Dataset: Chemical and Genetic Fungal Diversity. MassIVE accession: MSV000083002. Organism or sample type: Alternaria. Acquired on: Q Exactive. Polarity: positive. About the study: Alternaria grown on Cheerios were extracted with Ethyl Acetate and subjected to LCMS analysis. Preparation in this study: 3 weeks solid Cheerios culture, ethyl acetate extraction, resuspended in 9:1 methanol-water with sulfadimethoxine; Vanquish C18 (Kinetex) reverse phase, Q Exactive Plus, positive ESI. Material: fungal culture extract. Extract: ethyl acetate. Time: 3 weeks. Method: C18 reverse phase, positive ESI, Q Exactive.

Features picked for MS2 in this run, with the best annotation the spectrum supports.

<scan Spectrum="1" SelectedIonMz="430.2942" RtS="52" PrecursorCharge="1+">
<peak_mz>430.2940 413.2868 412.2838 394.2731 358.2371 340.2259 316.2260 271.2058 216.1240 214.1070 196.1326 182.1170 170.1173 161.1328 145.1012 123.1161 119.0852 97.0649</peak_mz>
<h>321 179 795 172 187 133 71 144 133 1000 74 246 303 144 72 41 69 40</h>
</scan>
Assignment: [M+H]+ of C26H39NO4; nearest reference CCC(C)c1c(O)c(C(=O)C2C3C(C)CC(C)CC3C=CC2C2(C)OC2C)c(O)n1C, or a close isomer.
Peaks:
430.2940 = precursor
412.2838 = C26H38NO3+ (loss of H2O)
394.2731 = C26H36NO2+ (loss of 2 H2O)
358.2371 = C22H32NO3+ (loss of C4H8O)
340.2259 = C22H30NO2+ (loss of C4H10O2)
316.2260 = C20H30NO2+
214.1070 = C10H16NO4+
196.1326 = C11H18NO2+
182.1170 = C10H16NO2+
170.1173 = C9H16NO2+
161.1328 = C12H17+
145.1012 = C11H13+
119.0852 = C9H11+
97.0649 = C6H9O+

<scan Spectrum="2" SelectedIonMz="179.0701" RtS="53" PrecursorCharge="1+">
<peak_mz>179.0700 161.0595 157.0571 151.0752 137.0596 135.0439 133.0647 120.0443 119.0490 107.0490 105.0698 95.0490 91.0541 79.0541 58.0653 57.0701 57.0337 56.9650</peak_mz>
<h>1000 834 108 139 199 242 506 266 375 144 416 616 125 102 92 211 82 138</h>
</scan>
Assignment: Ion C10H11O3+, likely [M+H]+ of C10H10O3; structure open.
Peaks:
179.0700 = precursor
161.0595 = C10H9O2+ (loss of H2O)
151.0752 = C9H11O2+ (loss of CO)
137.0596 = C8H9O2+ (loss of C2H2O)
135.0439 = C8H7O2+ (loss of C2H4O)
133.0647 = C9H9O+ (loss of CH2O2)
119.0490 = C8H7O+ (loss of C2H4O2)
107.0490 = C7H7O+ (loss of C3H4O2)
105.0698 = C8H9+ (loss of C2H2O3)
95.0490 = C6H7O+ (loss of C4H4O2)
91.0541 = C7H7+ (loss of C3H4O3)
79.0541 = C6H7+
57.0337 = C3H5O+

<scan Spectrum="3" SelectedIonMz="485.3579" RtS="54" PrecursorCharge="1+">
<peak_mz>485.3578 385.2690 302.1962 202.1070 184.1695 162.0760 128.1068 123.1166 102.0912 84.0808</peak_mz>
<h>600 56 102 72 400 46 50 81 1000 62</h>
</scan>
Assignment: Ion C26H49N2O6+, likely [M+H]+ of C26H48N2O6; structure open. Class: Piperidines.
Peaks:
485.3578 = precursor
385.2690 = C20H37N2O5+
302.1962 = C15H28NO5+
202.1070 = C9H16NO4+
184.1695 = C11H22NO+
162.0760 = C6H12NO4+
128.1068 = C7H14NO+
123.1166 = C9H15+
102.0912 = C5H12NO+
84.0808 = C5H10N+
Chance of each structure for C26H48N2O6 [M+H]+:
CC1(C)CC(OC(=O)CCC(=O)OC2CC(C)(C)N(CCO)C(C)(C)C2)CC(C)(C)N1CCO: 0.49
CCON1C(C)(C)CC(OC(=O)CCC(=O)OC2CC(C)(C)N(OCC)C(C)(C)C2)CC1(C)C: 0.05
other: 0.46

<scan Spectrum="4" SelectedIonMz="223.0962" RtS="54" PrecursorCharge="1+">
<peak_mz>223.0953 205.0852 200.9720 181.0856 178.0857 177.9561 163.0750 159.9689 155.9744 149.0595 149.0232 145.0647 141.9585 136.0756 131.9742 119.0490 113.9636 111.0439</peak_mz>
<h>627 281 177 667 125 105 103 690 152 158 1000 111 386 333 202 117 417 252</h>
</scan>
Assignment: Ion C12H15O4+, likely [M+H]+ of C12H14O4; structure open.
Peaks:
223.0953 = precursor
205.0852 = C12H13O3+ (loss of H2O)
181.0856 = C10H13O3+ (loss of C2H2O)
163.0750 = C10H11O2+ (loss of C2H4O2)
149.0595 = C9H9O2+ (loss of C3H6O2)
149.0232 = C8H5O3+ (loss of C4H10O)
145.0647 = C10H9O+ (loss of C2H6O3)
119.0490 = C8H7O+
111.0439 = C6H7O2+

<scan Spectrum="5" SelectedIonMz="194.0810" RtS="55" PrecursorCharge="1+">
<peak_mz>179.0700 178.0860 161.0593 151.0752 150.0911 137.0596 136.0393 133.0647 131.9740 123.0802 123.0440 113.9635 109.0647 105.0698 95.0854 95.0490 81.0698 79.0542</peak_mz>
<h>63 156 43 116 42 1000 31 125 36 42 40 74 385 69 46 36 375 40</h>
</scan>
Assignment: The ion is C10H12NO3+.
Peaks:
151.0752 = C9H11O2+ (loss of HNCO)
150.0911 = C9H12NO+ (loss of CO2)
137.0596 = C8H9O2+ (loss of C2H3NO)
133.0647 = C9H9O+ (loss of CH3NO2)
123.0802 = C8H11O+ (loss of C2HNO2)
123.0440 = C7H7O2+ (loss of C3H5NO)
109.0647 = C7H9O+ (loss of C3H3NO2)
105.0698 = C8H9+ (loss of C2H3NO3)
95.0854 = C7H11+ (loss of C3HNO3)
81.0698 = C6H9+
79.0542 = C6H7+

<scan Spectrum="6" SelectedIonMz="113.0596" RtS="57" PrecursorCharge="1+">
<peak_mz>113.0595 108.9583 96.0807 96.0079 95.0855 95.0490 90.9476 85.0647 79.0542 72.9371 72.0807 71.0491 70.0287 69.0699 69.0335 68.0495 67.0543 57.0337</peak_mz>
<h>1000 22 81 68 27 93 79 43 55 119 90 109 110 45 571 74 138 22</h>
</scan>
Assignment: The ion is C6H9O2+. May be an in-source fragment.
Peaks:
113.0595 = precursor
95.0490 = C6H7O+ (loss of H2O)
85.0647 = C5H9O+ (loss of CO)
71.0491 = C4H7O+ (loss of C2H2O)
69.0699 = C5H9+ (loss of CO2)
69.0335 = C4H5O+ (loss of C2H4O)
67.0543 = C5H7+ (loss of CH2O2)

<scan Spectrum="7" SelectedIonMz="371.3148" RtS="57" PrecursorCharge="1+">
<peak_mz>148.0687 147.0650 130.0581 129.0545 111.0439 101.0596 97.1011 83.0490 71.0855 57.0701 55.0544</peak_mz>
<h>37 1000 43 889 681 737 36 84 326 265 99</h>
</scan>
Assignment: Level 2: Di(2-ethylhexyl) adipate | C22H42O4 | [M+H]+ | CCCCC(CC)COC(=O)CCCCC(=O)OCC(CC)CCCC.
Peaks:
147.0650 = C6H11O4+
129.0545 = C6H9O3+
111.0439 = C6H7O2+
101.0596 = C5H9O2+
83.0490 = C5H7O+
71.0855 = C5H11+
57.0701 = C4H9+ from *CCCC
55.0544 = C4H7+

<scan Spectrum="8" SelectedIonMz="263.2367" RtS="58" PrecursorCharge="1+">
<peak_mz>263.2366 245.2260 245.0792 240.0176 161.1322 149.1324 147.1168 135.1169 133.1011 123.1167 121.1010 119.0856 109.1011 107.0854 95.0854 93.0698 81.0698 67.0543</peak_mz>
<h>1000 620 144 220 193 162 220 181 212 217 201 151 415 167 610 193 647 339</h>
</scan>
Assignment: The ion is C18H31O+. Class: Fatty Acyls.
Peaks:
263.2366 = precursor
245.2260 = C18H29+ (loss of H2O)
161.1322 = C12H17+
149.1324 = C11H17+
147.1168 = C11H15+
135.1169 = C10H15+
133.1011 = C10H13+
123.1167 = C9H15+
119.0856 = C9H11+
109.1011 = C8H13+
107.0854 = C8H11+
95.0854 = C7H11+
93.0698 = C7H9+
81.0698 = C6H9+
67.0543 = C5H7+

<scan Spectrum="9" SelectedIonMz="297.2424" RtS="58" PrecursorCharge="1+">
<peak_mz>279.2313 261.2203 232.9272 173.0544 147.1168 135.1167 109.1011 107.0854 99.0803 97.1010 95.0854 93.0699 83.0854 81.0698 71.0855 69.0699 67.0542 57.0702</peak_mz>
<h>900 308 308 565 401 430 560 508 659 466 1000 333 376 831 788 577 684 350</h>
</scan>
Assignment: The ion is C18H33O3+.
Peaks:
279.2313 = C18H31O2+ (loss of H2O)
261.2203 = C18H29O+ (loss of 2 H2O)
147.1168 = C11H15+
135.1167 = C10H15+
109.1011 = C8H13+
107.0854 = C8H11+
99.0803 = C6H11O+
97.1010 = C7H13+
95.0854 = C7H11+
93.0699 = C7H9+
83.0854 = C6H11+
81.0698 = C6H9+
71.0855 = C5H11+
69.0699 = C5H9+
67.0542 = C5H7+
57.0702 = C4H9+

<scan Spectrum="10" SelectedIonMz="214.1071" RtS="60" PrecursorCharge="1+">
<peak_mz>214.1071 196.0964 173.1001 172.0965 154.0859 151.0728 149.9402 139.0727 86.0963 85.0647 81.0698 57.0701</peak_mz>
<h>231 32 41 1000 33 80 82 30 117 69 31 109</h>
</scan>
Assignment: The ion is C10H16NO4+.
Peaks:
214.1071 = precursor
172.0965 = C8H14NO3+ (loss of C2H2O)
86.0963 = C5H12N+
85.0647 = C5H9O+
57.0701 = C4H9+

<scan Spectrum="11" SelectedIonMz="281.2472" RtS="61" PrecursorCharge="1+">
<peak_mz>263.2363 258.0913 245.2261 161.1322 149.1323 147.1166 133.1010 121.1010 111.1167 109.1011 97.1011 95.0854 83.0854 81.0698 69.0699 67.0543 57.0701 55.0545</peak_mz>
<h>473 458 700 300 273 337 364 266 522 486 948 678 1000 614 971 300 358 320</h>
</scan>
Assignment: The ion is C18H33O2+.
Peaks:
263.2363 = C18H31O+ (loss of H2O)
245.2261 = C18H29+ (loss of 2 H2O)
149.1323 = C11H17+
147.1166 = C11H15+
133.1010 = C10H13+
111.1167 = C8H15+
109.1011 = C8H13+
97.1011 = C7H13+
95.0854 = C7H11+
83.0854 = C6H11+
81.0698 = C6H9+
69.0699 = C5H9+
67.0543 = C5H7+
57.0701 = C4H9+
55.0545 = C4H7+

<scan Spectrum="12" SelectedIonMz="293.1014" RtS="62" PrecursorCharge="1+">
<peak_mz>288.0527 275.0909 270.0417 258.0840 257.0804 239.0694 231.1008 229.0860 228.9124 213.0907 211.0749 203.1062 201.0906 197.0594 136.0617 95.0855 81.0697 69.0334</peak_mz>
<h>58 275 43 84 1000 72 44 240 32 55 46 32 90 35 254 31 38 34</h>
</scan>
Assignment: C15H16O6, [M+H]+: Altenuene or an isomer (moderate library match). COc1cc(O)c2c(c1)C1=CC(O)C(O)CC1(C)OC2=O. (Organoheterocyclic compounds > Benzopyrans).
Peaks:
275.0909 = C15H15O5+ (loss of H2O)
257.0804 = C15H13O4+ (loss of 2 H2O)
239.0694 = C15H11O3+ (loss of 3 H2O)
231.1008 = C14H15O3+ (loss of CH2O3)
229.0860 = C14H13O3+ (loss of CH2O2 + H2O)
213.0907 = C14H13O2+ (loss of CH4O4)
211.0749 = C14H11O2+ (loss of CH6O4)
203.1062 = C13H15O2+ (loss of C2H2O4)
201.0906 = C13H13O2+ (loss of C2H4O4)
197.0594 = C13H9O2+ (loss of C2H8O4)
69.0334 = C4H5O+

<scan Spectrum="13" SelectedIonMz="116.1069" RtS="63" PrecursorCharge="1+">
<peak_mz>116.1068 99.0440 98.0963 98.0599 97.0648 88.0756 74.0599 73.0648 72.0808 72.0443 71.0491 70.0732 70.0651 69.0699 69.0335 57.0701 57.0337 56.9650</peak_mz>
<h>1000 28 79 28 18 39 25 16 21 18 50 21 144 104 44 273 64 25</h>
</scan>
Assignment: The ion is C6H14NO+.
Peaks:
116.1068 = precursor
98.0963 = C6H12N+ (loss of H2O)
88.0756 = C4H10NO+ (loss of C2H4)
74.0599 = C3H8NO+ (loss of C3H6)
73.0648 = C4H9O+ (loss of C2H5N)
72.0808 = C4H10N+ (loss of C2H4O)
72.0443 = C3H6NO+ (loss of C3H8)
71.0491 = C4H7O+ (loss of C2H7N)
70.0651 = C4H8N+ (loss of C2H6O)
69.0699 = C5H9+ (loss of CH5NO)
57.0701 = C4H9+ (loss of C2H5NO)
57.0337 = C3H5O+ (loss of C3H9N)

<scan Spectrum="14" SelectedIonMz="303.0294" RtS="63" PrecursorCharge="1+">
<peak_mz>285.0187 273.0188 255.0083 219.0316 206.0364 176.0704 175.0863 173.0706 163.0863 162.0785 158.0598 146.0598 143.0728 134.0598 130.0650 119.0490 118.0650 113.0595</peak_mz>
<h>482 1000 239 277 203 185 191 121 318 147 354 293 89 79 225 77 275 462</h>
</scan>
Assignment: Ion C12H13Cl2N2O3+, likely [M+H]+ of C12H12Cl2N2O3; structure open.
Peaks:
285.0187 = C12H11Cl2N2O2+ (loss of H2O)
273.0188 = C11H11Cl2N2O2+ (loss of CH2O)
255.0083 = C11H9Cl2N2O+ (loss of CH4O2)
219.0316 = C11H8ClN2O+ (loss of CH5ClO2)
206.0364 = C11H9ClNO+ (loss of CH4ClNO2)
176.0704 = C10H10NO2+
175.0863 = C10H11N2O+
173.0706 = C10H9N2O+
163.0863 = C9H11N2O+
162.0785 = C9H10N2O+•
158.0598 = C10H8NO+
146.0598 = C9H8NO+
134.0598 = C8H8NO+
130.0650 = C9H8N+
119.0490 = C8H7O+
118.0650 = C8H8N+
113.0595 = C6H9O2+

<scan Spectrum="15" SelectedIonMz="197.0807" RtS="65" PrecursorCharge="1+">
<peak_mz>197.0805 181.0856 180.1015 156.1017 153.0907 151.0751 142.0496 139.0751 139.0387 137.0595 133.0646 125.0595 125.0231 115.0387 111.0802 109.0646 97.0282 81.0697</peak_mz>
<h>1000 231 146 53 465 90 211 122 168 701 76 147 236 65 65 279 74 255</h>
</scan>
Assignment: The ion is C10H13O4+. May be an in-source fragment.
Peaks:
197.0805 = precursor
153.0907 = C9H13O2+ (loss of CO2)
151.0751 = C9H11O2+ (loss of CH2O2)
139.0751 = C8H11O2+ (loss of C2H2O2)
139.0387 = C7H7O3+ (loss of C3H6O)
137.0595 = C8H9O2+ (loss of C2H4O2)
133.0646 = C9H9O+ (loss of CH2O2 + H2O)
125.0595 = C7H9O2+ (loss of C3H4O2)
125.0231 = C6H5O3+ (loss of C4H8O)
115.0387 = C5H7O3+ (loss of C5H6O)
111.0802 = C7H11O+ (loss of C3H2O3)
109.0646 = C7H9O+ (loss of C3H4O3)
97.0282 = C5H5O2+
81.0697 = C6H9+

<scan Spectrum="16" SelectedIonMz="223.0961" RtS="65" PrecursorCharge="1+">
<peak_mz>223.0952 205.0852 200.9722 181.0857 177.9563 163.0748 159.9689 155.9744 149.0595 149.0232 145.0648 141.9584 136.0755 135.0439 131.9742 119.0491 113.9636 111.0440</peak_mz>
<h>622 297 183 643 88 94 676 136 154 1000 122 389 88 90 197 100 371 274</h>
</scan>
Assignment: Ion C12H15O4+, likely [M+H]+ of C12H14O4; structure open.
Peaks:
223.0952 = precursor
205.0852 = C12H13O3+ (loss of H2O)
181.0857 = C10H13O3+ (loss of C2H2O)
163.0748 = C10H11O2+ (loss of C2H4O2)
149.0595 = C9H9O2+ (loss of C3H6O2)
149.0232 = C8H5O3+ (loss of C4H10O)
145.0648 = C10H9O+ (loss of C2H6O3)
135.0439 = C8H7O2+ (loss of C4H8O2)
119.0491 = C8H7O+
111.0440 = C6H7O2+

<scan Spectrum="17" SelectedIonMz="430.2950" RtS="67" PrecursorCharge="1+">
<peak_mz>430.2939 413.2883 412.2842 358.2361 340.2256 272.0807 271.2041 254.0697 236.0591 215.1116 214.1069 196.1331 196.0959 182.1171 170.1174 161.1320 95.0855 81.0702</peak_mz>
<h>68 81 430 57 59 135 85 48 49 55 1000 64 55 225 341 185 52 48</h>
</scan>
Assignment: Level 3: C26H39NO4 | [M+H]+ | CCC(C)c1c(O)c(C(=O)C2C3C(C)CC(C)CC3C=CC2C2(C)OC2C)c(O)n1C or isomer.
Peaks:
430.2939 = precursor
412.2842 = C26H38NO3+ (loss of H2O)
358.2361 = C22H32NO3+ (loss of C4H8O)
340.2256 = C22H30NO2+ (loss of C4H10O2)
214.1069 = C10H16NO4+
196.1331 = C11H18NO2+
196.0959 = C10H14NO3+
182.1171 = C10H16NO2+
170.1174 = C9H16NO2+
161.1320 = C12H17+
95.0855 = C7H11+
81.0702 = C6H9+

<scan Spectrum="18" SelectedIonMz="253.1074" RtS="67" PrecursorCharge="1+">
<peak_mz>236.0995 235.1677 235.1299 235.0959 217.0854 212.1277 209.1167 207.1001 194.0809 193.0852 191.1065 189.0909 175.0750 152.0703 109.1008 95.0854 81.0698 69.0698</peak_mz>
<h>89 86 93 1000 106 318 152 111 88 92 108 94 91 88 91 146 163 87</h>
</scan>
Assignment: Ion C13H17O5+, likely [M+H]+ of C13H16O5; structure open.
Peaks:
235.0959 = C13H15O4+ (loss of H2O)
217.0854 = C13H13O3+ (loss of 2 H2O)
209.1167 = C12H17O3+ (loss of CO2)
193.0852 = C11H13O3+ (loss of C2H4O2)
191.1065 = C12H15O2+ (loss of CH2O3)
189.0909 = C12H13O2+ (loss of CH2O2 + H2O)
175.0750 = C11H11O2+ (loss of C2H6O3)
109.1008 = C8H13+
95.0854 = C7H11+
81.0698 = C6H9+
69.0698 = C5H9+

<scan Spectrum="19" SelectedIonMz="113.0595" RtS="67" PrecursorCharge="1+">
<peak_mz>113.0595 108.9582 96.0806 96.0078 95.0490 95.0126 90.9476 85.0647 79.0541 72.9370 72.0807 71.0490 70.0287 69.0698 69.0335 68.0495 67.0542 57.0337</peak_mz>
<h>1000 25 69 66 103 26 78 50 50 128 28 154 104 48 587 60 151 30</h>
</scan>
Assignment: The ion is C6H9O2+.
Peaks:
113.0595 = precursor
95.0490 = C6H7O+ (loss of H2O)
85.0647 = C5H9O+ (loss of CO)
71.0490 = C4H7O+ (loss of C2H2O)
69.0698 = C5H9+ (loss of CO2)
69.0335 = C4H5O+ (loss of C2H4O)
67.0542 = C5H7+ (loss of CH2O2)
57.0337 = C3H5O+ (loss of C3H4O)
Chance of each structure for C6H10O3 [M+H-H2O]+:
(Hydroxyethyl)methacrylate, C=C(C)C(=O)OCCO: 0.14
other: 0.86

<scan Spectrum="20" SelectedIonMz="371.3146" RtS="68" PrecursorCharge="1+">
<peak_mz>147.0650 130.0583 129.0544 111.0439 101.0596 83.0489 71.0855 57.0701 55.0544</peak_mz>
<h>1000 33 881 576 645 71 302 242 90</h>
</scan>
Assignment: Di(2-ethylhexyl) adipate, C22H42O4, [M+H]+, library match (level 2). SMILES CCCCC(CC)COC(=O)CCCCC(=O)OCC(CC)CCCC.
Peaks:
147.0650 = C6H11O4+
129.0544 = C6H9O3+
111.0439 = C6H7O2+
101.0596 = C5H9O2+
83.0489 = C5H7O+
71.0855 = C5H11+
57.0701 = C4H9+ from *CCCC
55.0544 = C4H7+

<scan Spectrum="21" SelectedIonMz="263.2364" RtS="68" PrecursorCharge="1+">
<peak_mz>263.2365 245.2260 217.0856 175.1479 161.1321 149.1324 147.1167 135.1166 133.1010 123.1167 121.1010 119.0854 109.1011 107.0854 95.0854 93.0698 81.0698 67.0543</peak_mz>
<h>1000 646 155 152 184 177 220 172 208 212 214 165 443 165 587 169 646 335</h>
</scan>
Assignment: The ion is best explained as C18H31O+.
Peaks:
263.2365 = precursor
245.2260 = C18H29+ (loss of H2O)
175.1479 = C13H19+ (loss of C5H12O)
161.1321 = C12H17+
149.1324 = C11H17+
147.1167 = C11H15+
135.1166 = C10H15+
133.1010 = C10H13+
123.1167 = C9H15+
119.0854 = C9H11+
109.1011 = C8H13+
107.0854 = C8H11+
95.0854 = C7H11+
93.0698 = C7H9+
81.0698 = C6H9+
67.0543 = C5H7+

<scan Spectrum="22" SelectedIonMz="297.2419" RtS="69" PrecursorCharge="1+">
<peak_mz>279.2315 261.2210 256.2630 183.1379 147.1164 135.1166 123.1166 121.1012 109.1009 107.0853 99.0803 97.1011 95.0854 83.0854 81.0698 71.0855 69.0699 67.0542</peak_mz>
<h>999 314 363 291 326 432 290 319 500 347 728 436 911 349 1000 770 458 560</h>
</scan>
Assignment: The ion is C18H33O3+.
Peaks:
279.2315 = C18H31O2+ (loss of H2O)
261.2210 = C18H29O+ (loss of 2 H2O)
183.1379 = C11H19O2+
147.1164 = C11H15+
135.1166 = C10H15+
123.1166 = C9H15+
109.1009 = C8H13+
107.0853 = C8H11+
99.0803 = C6H11O+
97.1011 = C7H13+
95.0854 = C7H11+
83.0854 = C6H11+
81.0698 = C6H9+
71.0855 = C5H11+
69.0699 = C5H9+
67.0542 = C5H7+

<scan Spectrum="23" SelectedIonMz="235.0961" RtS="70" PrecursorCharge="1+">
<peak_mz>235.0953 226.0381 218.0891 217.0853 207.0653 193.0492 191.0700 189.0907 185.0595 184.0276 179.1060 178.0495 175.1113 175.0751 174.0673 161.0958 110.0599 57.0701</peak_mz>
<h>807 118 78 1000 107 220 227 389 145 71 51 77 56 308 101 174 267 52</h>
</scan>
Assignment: The ion is C13H15O4+.
Peaks:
235.0953 = precursor
217.0853 = C13H13O3+ (loss of H2O)
207.0653 = C11H11O4+ (loss of C2H4)
193.0492 = C10H9O4+ (loss of C3H6)
191.0700 = C11H11O3+ (loss of C2H4O)
189.0907 = C12H13O2+ (loss of CH2O2)
185.0595 = C12H9O2+ (loss of CH6O2)
179.1060 = C11H15O2+ (loss of C2O2)
175.0751 = C11H11O2+ (loss of C2H4O2)
174.0673 = C11H10O2+•
161.0958 = C11H13O+ (loss of C2H2O3)
57.0701 = C4H9+

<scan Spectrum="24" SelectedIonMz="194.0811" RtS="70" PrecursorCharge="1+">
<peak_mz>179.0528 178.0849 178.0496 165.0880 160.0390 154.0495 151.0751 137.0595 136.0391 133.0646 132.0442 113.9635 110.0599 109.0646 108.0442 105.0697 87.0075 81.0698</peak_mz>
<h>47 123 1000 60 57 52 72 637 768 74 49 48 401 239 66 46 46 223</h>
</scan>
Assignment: The ion is C10H12NO3+.
Peaks:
178.0496 = C9H8NO3+ (loss of CH4)
160.0390 = C9H6NO2+ (loss of CH6O)
154.0495 = C7H8NO3+ (loss of C3H4)
151.0751 = C9H11O2+ (loss of HNCO)
137.0595 = C8H9O2+ (loss of C2H3NO)
136.0391 = C7H6NO2+ (loss of C3H6O)
133.0646 = C9H9O+ (loss of CH3NO2)
132.0442 = C8H6NO+ (loss of C2H6O2)
110.0599 = C6H8NO+ (loss of C4H4O2)
109.0646 = C7H9O+ (loss of C3H3NO2)
108.0442 = C6H6NO+ (loss of C4H6O2)
105.0697 = C8H9+ (loss of C2H3NO3)
87.0075 = C3H3O3+
81.0698 = C6H9+

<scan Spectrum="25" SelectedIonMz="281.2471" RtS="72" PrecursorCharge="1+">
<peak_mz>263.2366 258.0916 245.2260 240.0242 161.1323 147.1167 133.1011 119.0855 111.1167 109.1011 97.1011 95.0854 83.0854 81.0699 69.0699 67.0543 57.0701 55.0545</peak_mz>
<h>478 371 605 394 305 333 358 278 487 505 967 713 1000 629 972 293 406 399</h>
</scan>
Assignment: The ion is C18H33O2+. Class: Fatty Acyls.
Peaks:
263.2366 = C18H31O+ (loss of H2O)
245.2260 = C18H29+ (loss of 2 H2O)
147.1167 = C11H15+
133.1011 = C10H13+
119.0855 = C9H11+
111.1167 = C8H15+
109.1011 = C8H13+
97.1011 = C7H13+
95.0854 = C7H11+
83.0854 = C6H11+
81.0699 = C6H9+
69.0699 = C5H9+
67.0543 = C5H7+
57.0701 = C4H9+
55.0545 = C4H7+

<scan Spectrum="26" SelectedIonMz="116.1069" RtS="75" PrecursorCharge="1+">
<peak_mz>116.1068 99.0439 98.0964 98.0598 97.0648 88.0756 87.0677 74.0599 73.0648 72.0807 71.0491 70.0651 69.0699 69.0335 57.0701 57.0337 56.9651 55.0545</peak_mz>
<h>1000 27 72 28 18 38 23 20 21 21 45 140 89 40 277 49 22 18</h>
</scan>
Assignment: The ion is C6H14NO+.
Peaks:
116.1068 = precursor
98.0964 = C6H12N+ (loss of H2O)
88.0756 = C4H10NO+ (loss of C2H4)
74.0599 = C3H8NO+ (loss of C3H6)
73.0648 = C4H9O+ (loss of C2H5N)
72.0807 = C4H10N+ (loss of C2H4O)
71.0491 = C4H7O+ (loss of C2H7N)
70.0651 = C4H8N+ (loss of C2H6O)
69.0699 = C5H9+ (loss of CH5NO)
57.0701 = C4H9+ (loss of C2H5NO)
57.0337 = C3H5O+ (loss of C3H9N)
55.0545 = C4H7+ (loss of C2H7NO)

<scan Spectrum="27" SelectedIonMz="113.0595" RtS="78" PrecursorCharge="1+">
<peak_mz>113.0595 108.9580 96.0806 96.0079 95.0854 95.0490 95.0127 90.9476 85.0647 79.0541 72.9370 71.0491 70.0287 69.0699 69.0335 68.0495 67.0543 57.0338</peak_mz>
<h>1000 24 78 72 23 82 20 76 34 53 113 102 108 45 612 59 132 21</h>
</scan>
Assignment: The ion is C6H9O2+.
Peaks:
113.0595 = precursor
95.0490 = C6H7O+ (loss of H2O)
85.0647 = C5H9O+ (loss of CO)
71.0491 = C4H7O+ (loss of C2H2O)
69.0699 = C5H9+ (loss of CO2)
69.0335 = C4H5O+ (loss of C2H4O)
67.0543 = C5H7+ (loss of CH2O2)
Chance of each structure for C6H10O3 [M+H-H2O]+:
(Hydroxyethyl)methacrylate, C=C(C)C(=O)OCCO: 0.14
other: 0.86

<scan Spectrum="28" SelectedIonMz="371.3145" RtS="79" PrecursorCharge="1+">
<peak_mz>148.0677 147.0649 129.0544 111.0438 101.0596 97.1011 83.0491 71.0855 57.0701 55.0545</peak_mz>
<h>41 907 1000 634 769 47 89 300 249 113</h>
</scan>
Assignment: Neutral formula C22H42O4 ([M+H]+); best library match Di(2-ethylhexyl) adipate, SMILES C(CCCC(=O)OCC(CC)CCCC)C(=O)OCC(CC)CCCC.
Peaks:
147.0649 = C6H11O4+
129.0544 = C6H9O3+
111.0438 = C6H7O2+
101.0596 = C5H9O2+
83.0491 = C5H7O+
71.0855 = C5H11+
57.0701 = C4H9+ from *CCCC
55.0545 = C4H7+

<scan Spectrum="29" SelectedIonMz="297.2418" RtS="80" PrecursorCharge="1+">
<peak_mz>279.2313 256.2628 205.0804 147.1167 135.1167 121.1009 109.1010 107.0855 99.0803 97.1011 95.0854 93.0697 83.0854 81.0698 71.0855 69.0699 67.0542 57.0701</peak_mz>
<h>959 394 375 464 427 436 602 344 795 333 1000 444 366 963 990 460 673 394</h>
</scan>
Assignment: The ion is C18H33O3+.
Peaks:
279.2313 = C18H31O2+ (loss of H2O)
147.1167 = C11H15+
135.1167 = C10H15+
109.1010 = C8H13+
107.0855 = C8H11+
99.0803 = C6H11O+
97.1011 = C7H13+
95.0854 = C7H11+
93.0697 = C7H9+
83.0854 = C6H11+
81.0698 = C6H9+
71.0855 = C5H11+
69.0699 = C5H9+
67.0542 = C5H7+
57.0701 = C4H9+
